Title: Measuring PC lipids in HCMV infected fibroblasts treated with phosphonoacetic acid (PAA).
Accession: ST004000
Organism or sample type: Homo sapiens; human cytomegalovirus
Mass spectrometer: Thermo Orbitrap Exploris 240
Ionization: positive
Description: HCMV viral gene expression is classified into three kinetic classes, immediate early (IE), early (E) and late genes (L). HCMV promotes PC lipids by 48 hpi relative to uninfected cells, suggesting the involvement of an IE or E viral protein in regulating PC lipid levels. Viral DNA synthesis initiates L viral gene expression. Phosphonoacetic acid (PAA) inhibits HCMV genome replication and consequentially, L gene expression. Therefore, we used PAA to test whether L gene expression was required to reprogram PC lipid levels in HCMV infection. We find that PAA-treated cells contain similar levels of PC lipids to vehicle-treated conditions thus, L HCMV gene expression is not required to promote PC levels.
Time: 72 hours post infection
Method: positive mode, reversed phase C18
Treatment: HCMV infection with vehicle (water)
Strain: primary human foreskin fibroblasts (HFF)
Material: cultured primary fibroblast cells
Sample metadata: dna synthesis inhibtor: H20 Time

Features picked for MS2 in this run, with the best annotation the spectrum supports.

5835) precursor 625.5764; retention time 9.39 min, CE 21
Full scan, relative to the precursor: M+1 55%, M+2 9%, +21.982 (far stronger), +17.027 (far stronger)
71.0857=3  81.0700=3  85.1013=2  88.1120=8  89.1155=1  95.0855=2  97.1014=1  109.1013=2  123.1172=1  267.2686=2  285.2790=1  341.3050=28(C21H41O3+)  513.2565=4  566.5687=2  607.5656=100(C39H75O4+)  608.5698=4
What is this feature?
Best ion formula, uncertain: C39H77O5+.

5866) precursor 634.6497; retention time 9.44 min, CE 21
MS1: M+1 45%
83.0856=1  95.0854=1  97.1011=1  109.1016=1  117.9708=1  254.2733=1  266.2841=28(C18H36N+)  284.2949=7(C18H38NO+)  368.3890=9(C24H50NO+)  616.6384=28(C42H82NO+)  617.6396=1  634.6486=100(C42H84NO2+ (precursor))
Identity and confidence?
Ion formula C42H84NO2+; adduct and structure open. Estimated probability 1.00.

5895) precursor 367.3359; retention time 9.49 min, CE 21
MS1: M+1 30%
87.8876=1  95.0857=2(C7H11+)  109.1014=2(C8H13+)  123.1167=2(C9H15+)  147.1164=3(C11H15+)  159.1168=2(C12H15+)  161.1327=6(C12H17+)  175.1474=2(C13H19+)  203.1798=3(C15H23+)  215.1793=3(C16H23+)  220.2513=2  229.1955=2(C17H25+)  243.2117=2  243.8452=2  284.2945=2  285.2980=4  363.2361=2  367.3359=100(C27H43+ (precursor))
Best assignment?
Ion formula C27H43+; adduct and structure open. Likely class: Steroids and steroid derivatives. Estimated probability 0.97.
Possible structures for C27H44O [M+H-H2O]+ (probability): Previtamin D3, CC1=C(C=CC2=CCCC3(C)C2CCC3C(C)CCCC(C)C)CC(O)CC1, p=0.13; other, p=0.87

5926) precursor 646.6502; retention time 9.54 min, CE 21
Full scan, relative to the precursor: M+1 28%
79.9936=1  95.0857=1  107.0855=1  117.0473=1  166.0029=1  250.2525=5(C17H32N+)  252.2689=6(C17H34N+)  256.2529=1  264.2686=71(C18H34N+)  265.2533=1  265.2715=2  268.2636=1  278.2845=8(C19H36N+)  282.2794=10(C18H36NO+)  382.4025=2  386.8900=1  616.6401=2  628.6398=6(C43H82NO+)  629.6426=1  646.6490=100(C43H84NO2+ (precursor))
What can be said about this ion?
Ion formula C43H84NO2+; adduct and structure open. Likely class: Sphingolipids. Estimated probability 1.00.

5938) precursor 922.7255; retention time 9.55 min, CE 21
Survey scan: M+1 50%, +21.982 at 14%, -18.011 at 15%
103.1392=2  120.9390=2  142.1151=2  154.9250=2  184.0733=100(C5H15NO4P+)  207.9981=2  226.9131=2  282.0033=2  331.9643=2  332.1807=2  473.0251=2  528.2889=2  756.4230=2  922.7260=88(C54H101NO8P+ (precursor))
Which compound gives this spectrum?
[M+H]+ of PC 46:4, C54H100NO8P (rule-based lipid annotation).
